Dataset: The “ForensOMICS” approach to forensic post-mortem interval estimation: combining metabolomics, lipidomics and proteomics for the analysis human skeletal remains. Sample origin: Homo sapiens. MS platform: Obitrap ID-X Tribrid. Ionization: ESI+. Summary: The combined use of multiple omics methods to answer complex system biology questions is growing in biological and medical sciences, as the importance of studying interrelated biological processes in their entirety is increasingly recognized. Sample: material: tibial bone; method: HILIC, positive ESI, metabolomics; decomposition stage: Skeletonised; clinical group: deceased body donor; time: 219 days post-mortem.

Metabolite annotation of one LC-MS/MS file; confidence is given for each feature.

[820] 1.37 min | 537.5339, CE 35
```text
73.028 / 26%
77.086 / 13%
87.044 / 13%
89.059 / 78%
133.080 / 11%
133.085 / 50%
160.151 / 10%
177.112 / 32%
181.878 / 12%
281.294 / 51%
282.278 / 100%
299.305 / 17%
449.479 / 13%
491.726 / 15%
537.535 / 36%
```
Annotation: C34H69N2O2+; most likely C34H68N2O2 as [M+H]+. No structure assigned. Estimated probability 0.90.
Peak formulas, by exact mass: 73.028 C3H5O2+ | 87.044 C4H7O2+ | 281.294 C18H37N2+ | 282.278 C18H36NO+ | 299.305 C18H39N2O+ | 449.479 C30H61N2+ (C4H8O2 lost) | 537.535 precursor
Candidates for C34H68N2O2 [M+H]+, with the chance of each: 0.37 N-[2-(hexadecanoylamino)ethyl]hexadecanamide, CCCCCCCCCCCCCCCC(=O)NCCNC(=O)CCCCCCCCCCCCCCC | 0.05 2-hexyl-N-[2-(2-hexyldecanoylamino)ethyl]decanamide, CCCCCCCCC(CCCCCC)C(=O)NCCNC(=O)C(CCCCCC)CCCCCCCC | 0.58 other

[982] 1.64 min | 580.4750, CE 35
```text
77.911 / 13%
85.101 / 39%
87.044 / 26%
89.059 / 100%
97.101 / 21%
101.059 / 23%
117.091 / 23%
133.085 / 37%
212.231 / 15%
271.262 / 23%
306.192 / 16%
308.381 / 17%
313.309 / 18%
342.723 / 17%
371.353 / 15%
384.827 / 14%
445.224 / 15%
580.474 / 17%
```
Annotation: Composition C31H66NO8+; not identified further. Estimated probability 0.91.
Peak formulas, by exact mass: 85.101 C6H13+ | 87.044 C4H7O2+ | 97.101 C7H13+ | 101.059 C5H9O2+ | 117.091 C6H13O2+ | 271.262 C17H35O2+ | 580.474 precursor

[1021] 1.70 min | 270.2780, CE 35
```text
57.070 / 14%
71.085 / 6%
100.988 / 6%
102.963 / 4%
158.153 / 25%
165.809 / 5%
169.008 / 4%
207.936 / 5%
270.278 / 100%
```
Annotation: C17H36NO+; most likely C17H35NO as [M+H]+. No structure assigned. Estimated probability 0.93.
Peak formulas, by exact mass: 57.070 C4H9+ | 71.085 C5H11+ | 158.153 C9H20NO+ | 270.278 precursor
Candidates for C17H35NO [M+H]+, with the chance of each: 0.28 N,N-bis(2-ethylhexyl)formamide, CCCCC(CC)CN(C=O)CC(CC)CCCC | 0.06 N,N-dioctylformamide, CCCCCCCCN(C=O)CCCCCCCC | 0.04 N-octylnonanamide, CCCCCCCCNC(=O)CCCCCCCC | 0.62 other

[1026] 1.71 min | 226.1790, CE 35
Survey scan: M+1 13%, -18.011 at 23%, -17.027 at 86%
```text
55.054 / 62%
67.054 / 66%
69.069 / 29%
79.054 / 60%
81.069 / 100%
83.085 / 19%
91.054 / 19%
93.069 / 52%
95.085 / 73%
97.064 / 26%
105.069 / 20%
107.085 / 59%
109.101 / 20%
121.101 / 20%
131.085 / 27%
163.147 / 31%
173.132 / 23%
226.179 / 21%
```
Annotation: Composition C13H24NO2+; not identified further. Estimated probability 1.00.
Peak formulas, by exact mass: 55.054 C4H7+ | 67.054 C5H7+ | 69.069 C5H9+ | 79.054 C6H7+ | 81.069 C6H9+ | 83.085 C6H11+ | 91.054 C7H7+ | 93.069 C7H9+ | 95.085 C7H11+ | 97.064 C6H9O+ | 105.069 C8H9+ | 107.085 C8H11+ | 109.101 C8H13+ | 121.101 C9H13+ | 131.085 C10H11+ (C3H13NO2 lost) | 163.147 C12H19+ (CH5NO2 lost) | 173.132 C13H17+ (2 H2O + NH3 lost) | 226.179 precursor

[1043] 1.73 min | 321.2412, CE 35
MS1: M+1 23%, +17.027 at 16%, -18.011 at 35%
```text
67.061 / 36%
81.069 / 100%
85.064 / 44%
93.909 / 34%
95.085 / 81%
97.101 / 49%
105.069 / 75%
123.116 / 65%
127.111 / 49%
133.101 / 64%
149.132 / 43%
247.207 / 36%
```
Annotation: Composition C20H33O3+; not identified further. Estimated probability 0.99.
Peak formulas, by exact mass: 81.069 C6H9+ | 85.064 C5H9O+ | 95.085 C7H11+ | 97.101 C7H13+ | 105.069 C8H9+ | 123.116 C9H15+ | 127.111 C8H15O+ | 133.101 C10H13+ | 149.132 C11H17+

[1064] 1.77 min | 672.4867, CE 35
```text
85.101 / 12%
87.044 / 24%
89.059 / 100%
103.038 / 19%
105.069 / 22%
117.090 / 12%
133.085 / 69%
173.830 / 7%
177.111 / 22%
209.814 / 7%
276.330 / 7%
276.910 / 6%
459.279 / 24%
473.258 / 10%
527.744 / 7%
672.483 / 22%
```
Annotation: C33H70NO12+; most likely C33H66O12 as [M+NH4]+. No structure assigned. Estimated probability 0.95.
Peak formulas, by exact mass: 85.101 C6H13+ | 87.044 C4H7O2+ | 89.059 C4H9O2+ | 103.038 C4H7O3+ | 105.069 C8H9+ | 117.090 C6H13O2+ | 133.085 C6H13O3+ | 177.111 C8H17O4+ | 473.258 C20H41O12+ | 672.483 precursor
Candidates for C33H66O12 [M+NH4]+, with the chance of each: 0.09 CCCCCCCCCCCCC(=O)OCCOCCOCCOCCOCCOCCOCCOCCOCCOCCO (in silico) | 0.04 CCCCCCCCCCCCCOC(=O)COCCOCCOCCOCCOCCOCCOCCOCCOCCO (in silico) | 0.87 other

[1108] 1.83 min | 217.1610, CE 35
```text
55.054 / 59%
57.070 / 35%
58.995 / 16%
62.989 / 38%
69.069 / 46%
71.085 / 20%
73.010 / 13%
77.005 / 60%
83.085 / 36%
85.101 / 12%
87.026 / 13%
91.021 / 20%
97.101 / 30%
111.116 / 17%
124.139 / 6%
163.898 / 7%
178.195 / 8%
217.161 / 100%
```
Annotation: C12H25OS+; most likely C12H24OS as [M+H]+. No structure assigned. Estimated probability 0.91.
Peak formulas, by exact mass: 55.054 C4H7+ | 57.070 C4H9+ | 58.995 C2H3S+ | 62.989 CH3OS+ | 69.069 C5H9+ | 71.085 C5H11+ | 73.010 C3H5S+ | 77.005 C2H5OS+ | 83.085 C6H11+ | 85.101 C6H13+ | 87.026 C4H7S+ | 91.021 C3H7OS+ | 97.101 C7H13+ | 111.116 C8H15+ | 217.161 precursor
Candidates for C12H24OS [M+H]+, with the chance of each: 0.10 CCCCCCCCCCCC=S=O (in silico) | 0.90 other

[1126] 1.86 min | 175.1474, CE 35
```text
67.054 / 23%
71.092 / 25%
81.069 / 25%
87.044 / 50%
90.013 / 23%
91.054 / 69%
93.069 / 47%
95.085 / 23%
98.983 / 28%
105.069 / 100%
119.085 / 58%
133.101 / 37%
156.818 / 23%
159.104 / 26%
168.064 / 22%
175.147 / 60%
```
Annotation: Composition C13H19+; not identified further. Estimated probability 0.97.
Peak formulas, by exact mass: 67.054 C5H7+ | 81.069 C6H9+ (C7H10 lost) | 91.054 C7H7+ (C6H12 lost) | 93.069 C7H9+ (C6H10 lost) | 95.085 C7H11+ (C6H8 lost) | 105.069 C8H9+ (C5H10 lost) | 119.085 C9H11+ (C4H8 lost) | 133.101 C10H13+ (C3H6 lost) | 175.147 precursor

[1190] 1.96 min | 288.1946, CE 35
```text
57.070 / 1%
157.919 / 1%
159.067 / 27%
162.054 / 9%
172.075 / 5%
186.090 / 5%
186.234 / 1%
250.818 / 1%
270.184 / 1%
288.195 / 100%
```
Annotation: Composition C18H26NO2+; not identified further. Estimated probability 1.00.
Peak formulas, by exact mass: 57.070 C4H9+ | 159.067 C10H9NO+• | 162.054 C9H8NO2+ | 172.075 C11H10NO+ | 186.090 C12H12NO+ | 270.184 C18H24NO+ (H2O lost) | 288.195 precursor

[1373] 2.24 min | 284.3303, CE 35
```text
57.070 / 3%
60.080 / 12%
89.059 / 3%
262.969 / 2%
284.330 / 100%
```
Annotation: Composition C19H42N+; not identified further. Estimated probability 1.00.
Peak formulas, by exact mass: 57.070 C4H9+ | 60.080 C3H10N+ | 284.330 precursor

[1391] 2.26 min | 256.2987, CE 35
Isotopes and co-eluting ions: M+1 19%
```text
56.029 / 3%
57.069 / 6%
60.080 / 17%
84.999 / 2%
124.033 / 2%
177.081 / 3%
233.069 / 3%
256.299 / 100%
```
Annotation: Composition C17H38N+; not identified further. Likely class: Organonitrogen compounds. Estimated probability 0.99.
Peak formulas, by exact mass: 57.069 C4H9+ | 60.080 C3H10N+ | 256.299 precursor

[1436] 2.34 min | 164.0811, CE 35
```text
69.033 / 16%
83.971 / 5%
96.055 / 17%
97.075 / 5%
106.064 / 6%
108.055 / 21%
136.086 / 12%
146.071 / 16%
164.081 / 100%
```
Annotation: Composition C8H10N3O+; not identified further. Estimated probability 1.00.
Peak formulas, by exact mass: 69.033 C4H5O+ (C4H5N3 lost) | 96.055 C4H6N3+ (C4H4O lost) | 97.075 C5H9N2+ (C3HNO lost) | 106.064 C7H8N+ (CH2N2O lost) | 108.055 C5H6N3+ (C3H4O lost) | 136.086 C7H10N3+ (CO lost) | 146.071 C8H8N3+ (H2O lost) | 164.081 precursor
Candidates, with the chance of each: 0.30 4-(pyrimidin-2-ylamino)butanoic acid, O=C(O)CCCNc1ncccn1 as [M+H-H2O]+ | 0.15 1-pyrimidin-2-ylpyrrolidin-2-one, O=C1CCCN1c1ncccn1 as [M+H]+ | 0.55 other

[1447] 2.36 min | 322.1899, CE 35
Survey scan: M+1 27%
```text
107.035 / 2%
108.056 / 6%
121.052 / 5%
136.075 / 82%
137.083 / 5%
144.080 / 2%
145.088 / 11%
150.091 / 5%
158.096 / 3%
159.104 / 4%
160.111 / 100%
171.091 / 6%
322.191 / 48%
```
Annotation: Composition C20H24N3O+; not identified further. Estimated probability 1.00.
Peak formulas, by exact mass: 136.075 C8H10NO+ | 145.088 C10H11N+• | 150.091 C9H12NO+ | 160.111 C11H14N+ | 171.091 C11H11N2+ | 322.191 precursor

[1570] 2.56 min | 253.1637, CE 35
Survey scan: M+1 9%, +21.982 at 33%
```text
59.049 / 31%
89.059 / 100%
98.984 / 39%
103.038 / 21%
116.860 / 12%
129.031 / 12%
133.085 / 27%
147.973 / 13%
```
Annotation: C11H25O6+; most likely C11H24O6 as [M+H]+. No structure assigned. Estimated probability 0.98.
Peak formulas, by exact mass: 59.049 C3H7O+ | 89.059 C4H9O2+ | 103.038 C4H7O3+ | 133.085 C6H13O3+
Candidates for C11H24O6 [M+H]+, with the chance of each: 0.09 2,5,8,11,14-Pentaoxahexadecan-16-ol, COCCOCCOCCOCCOCCO | 0.03 COCCOCCOCOCCOCCOC | 0.88 other

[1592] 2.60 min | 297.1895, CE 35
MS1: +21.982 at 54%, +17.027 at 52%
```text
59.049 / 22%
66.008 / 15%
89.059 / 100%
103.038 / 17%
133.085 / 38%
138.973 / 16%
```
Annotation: C13H29O7+; most likely C13H28O7 as [M+H]+. No structure assigned. Likely class: Organooxygen compounds. Estimated probability 0.95.
Peak formulas, by exact mass: 59.049 C3H7O+ | 89.059 C4H9O2+ | 103.038 C4H7O3+ | 133.085 C6H13O3+
Candidates for C13H28O7 [M+H]+, with the chance of each: 0.19 hexaethylene glycol monomethyl ether, COCCOCCOCCOCCOCCOCCO | 0.11 CC(CO)OCCOCCOCCOCCOCCO (in silico) | 0.10 OCCCOCCOCCOCCOCCOCCO | 0.09 CC(O)COCCOCCOCCOCCOCCO | 0.51 other

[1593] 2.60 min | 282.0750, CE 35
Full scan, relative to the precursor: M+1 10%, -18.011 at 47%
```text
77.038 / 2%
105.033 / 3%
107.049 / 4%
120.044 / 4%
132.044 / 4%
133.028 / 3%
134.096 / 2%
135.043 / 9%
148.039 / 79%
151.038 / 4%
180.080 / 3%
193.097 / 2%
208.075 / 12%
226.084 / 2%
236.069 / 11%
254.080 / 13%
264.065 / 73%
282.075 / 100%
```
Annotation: C16H12NO4+; most likely C16H11NO4 as [M+H]+. No structure assigned. Estimated probability 0.88.
Peak formulas, by exact mass: 107.049 C7H7O+ | 120.044 C7H6NO+ | 132.044 C8H6NO+ | 135.043 C8H7O2+ | 148.039 C8H6NO2+ | 151.038 C8H7O3+ | 180.080 C13H10N+ | 208.075 C14H10NO+ (C2H2O3 lost) | 236.069 C15H10NO2+ (CH2O2 lost) | 254.080 C15H12NO3+ (CO lost) | 264.065 C16H10NO3+ (H2O lost) | 282.075 precursor

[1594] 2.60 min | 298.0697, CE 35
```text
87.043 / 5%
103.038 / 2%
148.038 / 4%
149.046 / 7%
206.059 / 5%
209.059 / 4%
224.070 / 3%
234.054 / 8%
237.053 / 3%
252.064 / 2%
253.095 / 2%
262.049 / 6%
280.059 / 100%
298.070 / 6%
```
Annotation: C16H12NO5+; most likely C16H11NO5 as [M+H]+. No structure assigned. Estimated probability 0.86.
Peak formulas, by exact mass: 148.038 C8H6NO2+ | 206.059 C14H8NO+ (C2H4O4 lost) | 209.059 C14H9O2+ (C2H3NO3 lost) | 234.054 C15H8NO2+ (CH2O2 + H2O lost) | 280.059 C16H10NO4+ (H2O lost) | 298.070 precursor

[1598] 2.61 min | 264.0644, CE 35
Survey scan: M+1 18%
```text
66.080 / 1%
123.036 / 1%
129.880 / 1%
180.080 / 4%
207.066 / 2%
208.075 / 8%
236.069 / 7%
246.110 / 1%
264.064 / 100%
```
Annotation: Composition C16H10NO3+; not identified further. Estimated probability 0.96.
Peak formulas, by exact mass: 180.080 C13H10N+ (C3O3 lost) | 207.066 C14H9NO+• | 208.075 C14H10NO+ (C2O2 lost) | 236.069 C15H10NO2+ (CO lost) | 264.064 precursor

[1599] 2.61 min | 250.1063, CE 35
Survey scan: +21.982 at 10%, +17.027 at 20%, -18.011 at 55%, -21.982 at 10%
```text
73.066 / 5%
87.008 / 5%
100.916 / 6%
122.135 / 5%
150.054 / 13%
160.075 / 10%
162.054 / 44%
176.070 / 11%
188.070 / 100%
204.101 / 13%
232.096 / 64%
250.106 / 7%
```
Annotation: C13H16NO4+; most likely C13H15NO4 as [M+H]+. No structure assigned. Estimated probability 0.98.
Peak formulas, by exact mass: 87.008 C3H3O3+ | 150.054 C8H8NO2+ | 160.075 C10H10NO+ (C3H6O3 lost) | 162.054 C9H8NO2+ (C4H8O2 lost) | 176.070 C10H10NO2+ (C3H6O2 lost) | 188.070 C11H10NO2+ (C2H6O2 lost) | 204.101 C12H14NO2+ (CH2O2 lost) | 232.096 C13H14NO3+ (H2O lost) | 250.106 precursor
Candidates for C13H15NO4 [M+H]+, with the chance of each: 0.37 5-(3-oxo-4H-1,4-benzoxazin-6-yl)pentanoic acid, O=C(O)CCCCc1ccc2c(c1)NC(=O)CO2 | 0.06 5-(3-methyl-2-oxo-1,3-benzoxazol-5-yl)pentanoic acid, Cn1c(=O)oc2ccc(CCCCC(=O)O)cc21 | 0.04 5-(3-methyl-2-oxo-1,3-benzoxazol-6-yl)pentanoic acid, Cn1c(=O)oc2cc(CCCCC(=O)O)ccc21 | 0.53 other

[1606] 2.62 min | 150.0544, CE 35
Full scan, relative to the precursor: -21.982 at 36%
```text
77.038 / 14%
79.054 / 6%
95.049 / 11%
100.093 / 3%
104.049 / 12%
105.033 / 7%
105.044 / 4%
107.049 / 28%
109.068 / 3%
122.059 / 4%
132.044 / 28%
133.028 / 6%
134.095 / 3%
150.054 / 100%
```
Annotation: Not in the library, but it fragments like Jineol (Oc1cnc2c(O)cccc2c1) offset by -12.0000 = -C. That gives C8H7NO2 ([M+H]+). Treat the relationship as a lead only.
Peak formulas, by exact mass: 77.038 C6H5+ (C2H3NO2 lost) | 79.054 C6H7+ (C2HNO2 lost) | 95.049 C6H7O+ (C2HNO lost) | 104.049 C7H6N+ (CH2O2 lost) | 105.033 C7H5O+ (CH3NO lost) | 107.049 C7H7O+ (HNCO lost) | 122.059 C7H8NO+ (CO lost) | 132.044 C8H6NO+ (H2O lost) | 150.054 precursor

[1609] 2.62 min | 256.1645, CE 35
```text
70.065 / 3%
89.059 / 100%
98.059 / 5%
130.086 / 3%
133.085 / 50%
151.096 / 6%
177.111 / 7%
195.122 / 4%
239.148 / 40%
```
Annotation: Composition C12H22N3O3+; not identified further. This ion alone may not settle the call. Estimated probability 0.96.
Peak formulas, by exact mass: 98.059 C5H8NO+

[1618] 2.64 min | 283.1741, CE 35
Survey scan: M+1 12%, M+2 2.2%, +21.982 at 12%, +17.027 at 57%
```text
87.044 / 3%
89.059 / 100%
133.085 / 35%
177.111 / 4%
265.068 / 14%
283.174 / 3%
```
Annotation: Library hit: Hexaethylene glycol; C12H26O7; [M+H]+; OCCOCCOCCOCCOCCOCCO.
Peak formulas, by exact mass: 87.044 C4H7O2+ | 89.059 C4H9O2+ from *CCOCCO | 133.085 C6H13O3+ from *CCOCCOCCO | 177.111 C8H17O4+ from *CCOCCOCCOCCO | 283.174 precursor

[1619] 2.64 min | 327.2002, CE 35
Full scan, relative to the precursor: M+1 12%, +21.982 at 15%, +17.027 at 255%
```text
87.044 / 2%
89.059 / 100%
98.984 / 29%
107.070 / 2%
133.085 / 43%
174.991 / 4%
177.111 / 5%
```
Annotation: C14H30O8, seen as [M+H]+; assigned to heptaethylene glycol, OCCOCCOCCOCCOCCOCCOCCO. Estimated probability 0.96.
Peak formulas, by exact mass: 89.059 C4H9O2+ from *CCOCCO | 133.085 C6H13O3+ from *CCOCCOCCO | 177.111 C8H17O4+ from *CCOCCOCCOCCO
Candidates for C14H30O8 [M+H]+, with the chance of each: 0.96 heptaethylene glycol, OCCOCCOCCOCCOCCOCCOCCO | 0.04 other

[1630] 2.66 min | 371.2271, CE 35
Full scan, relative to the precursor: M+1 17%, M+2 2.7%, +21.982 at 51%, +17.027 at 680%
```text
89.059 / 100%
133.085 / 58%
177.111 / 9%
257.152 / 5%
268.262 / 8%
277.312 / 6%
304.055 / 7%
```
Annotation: C16H34O9, seen as [M+H]+; assigned to Octaethylene glycol, OCCOCCOCCOCCOCCOCCOCCOCCO. Likely class: Organooxygen compounds. Estimated probability 0.90.
Peak formulas, by exact mass: 89.059 C4H9O2+ from *CCOCCO | 133.085 C6H13O3+ from *CCOCCOCCO | 177.111 C8H17O4+ from *CCOCCOCCOCCO
Candidates for C16H34O9 [M+H]+, with the chance of each: 0.90 Octaethylene glycol, OCCOCCOCCOCCOCCOCCOCCOCCO | 0.10 other

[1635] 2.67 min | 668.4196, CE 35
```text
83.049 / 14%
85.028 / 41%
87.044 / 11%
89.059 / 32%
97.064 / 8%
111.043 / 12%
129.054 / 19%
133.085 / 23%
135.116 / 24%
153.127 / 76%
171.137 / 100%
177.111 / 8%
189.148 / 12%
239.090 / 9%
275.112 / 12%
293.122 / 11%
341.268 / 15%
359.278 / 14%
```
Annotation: C32H62NO13+; most likely C32H58O13 as [M+NH4]+. No structure assigned. Estimated probability 0.94.
Peak formulas, by exact mass: 83.049 C5H7O+ | 85.028 C4H5O2+ | 87.044 C4H7O2+ | 89.059 C4H9O2+ | 97.064 C6H9O+ | 111.043 C6H7O2+ | 129.054 C6H9O3+ | 133.085 C6H13O3+ | 135.116 C10H15+ | 153.127 C10H17O+ | 171.137 C10H19O2+ | 177.111 C8H17O4+ | 189.148 C10H21O3+ | 239.090 C12H15O5+ | 275.112 C12H19O7+ | 293.122 C12H21O8+ | 341.268 C20H37O4+
Candidates for C32H58O13 [M+NH4]+, with the chance of each: 0.17 Rha-Rha-C10-C10, CCCCCCCC(CC(=O)O)OC(=O)CC(CCCCCCC)OC1OC(C)C(O)C(O)C1OC1OC(C)C(O)C(O)C1O | 0.06 CCCCCCCC(CC(=O)O)OC(=O)CC(CCCCCCC)OC1OC(C)C(O)C(OC2OC(C)C(O)C(O)C2O)C1O | 0.77 other

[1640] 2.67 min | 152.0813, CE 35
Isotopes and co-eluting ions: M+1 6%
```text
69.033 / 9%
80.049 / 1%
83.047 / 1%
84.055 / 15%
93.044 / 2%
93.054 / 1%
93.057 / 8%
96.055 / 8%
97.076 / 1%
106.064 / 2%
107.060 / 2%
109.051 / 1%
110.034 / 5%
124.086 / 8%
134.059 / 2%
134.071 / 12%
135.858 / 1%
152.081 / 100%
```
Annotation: C7H10N3O+; most likely C7H9N3O as [M+H]+. No structure assigned. Estimated probability 0.88.
Peak formulas, by exact mass: 69.033 C4H5O+ (C3H5N3 lost) | 80.049 C5H6N+ (C2H4N2O lost) | 84.055 C3H6N3+ (C4H4O lost) | 93.044 C5H5N2+ (C2H5NO lost) | 93.057 C6H7N+• | 96.055 C4H6N3+ (C3H4O lost) | 97.076 C5H9N2+ (C2HNO lost) | 107.060 C6H7N2+ (CH3NO lost) | 110.034 C4H4N3O+ (C3H6 lost) | 124.086 C6H10N3+ (CO lost) | 134.071 C7H8N3+ (H2O lost) | 152.081 precursor

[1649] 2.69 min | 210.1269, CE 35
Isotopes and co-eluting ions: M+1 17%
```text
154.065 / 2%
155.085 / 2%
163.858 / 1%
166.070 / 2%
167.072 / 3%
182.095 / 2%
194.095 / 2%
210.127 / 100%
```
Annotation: Composition C15H16N+; not identified further. Estimated probability 0.90.
Peak formulas, by exact mass: 154.065 C11H8N+ (C4H8 lost) | 155.085 C12H11+ (C3H5N lost) | 167.072 C12H9N+• | 182.095 C13H12N+ (C2H4 lost) | 194.095 C14H12N+ (CH4 lost) | 210.127 precursor

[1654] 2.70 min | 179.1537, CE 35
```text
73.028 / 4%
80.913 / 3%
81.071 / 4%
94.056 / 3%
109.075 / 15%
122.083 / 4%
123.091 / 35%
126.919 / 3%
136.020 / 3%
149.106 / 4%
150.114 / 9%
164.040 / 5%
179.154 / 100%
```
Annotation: Composition C11H19N2+; not identified further. Estimated probability 0.99.
Peak formulas, by exact mass: 109.075 C6H9N2+ (C5H10 lost) | 122.083 C7H10N2+• | 123.091 C7H11N2+ (C4H8 lost) | 149.106 C9H13N2+ (C2H6 lost) | 150.114 C9H14N2+• | 179.154 precursor

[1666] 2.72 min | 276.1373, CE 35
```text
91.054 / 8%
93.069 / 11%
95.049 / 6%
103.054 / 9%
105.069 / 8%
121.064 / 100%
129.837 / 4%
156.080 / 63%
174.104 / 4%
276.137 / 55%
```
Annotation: C19H18NO+; most likely C19H18NO as [M]+. No structure assigned. Estimated probability 0.94.
Peak formulas, by exact mass: 91.054 C7H7+ | 93.069 C7H9+ | 95.049 C6H7O+ | 103.054 C8H7+ | 105.069 C8H9+ | 121.064 C8H9O+ | 156.080 C11H10N+ | 276.137 precursor
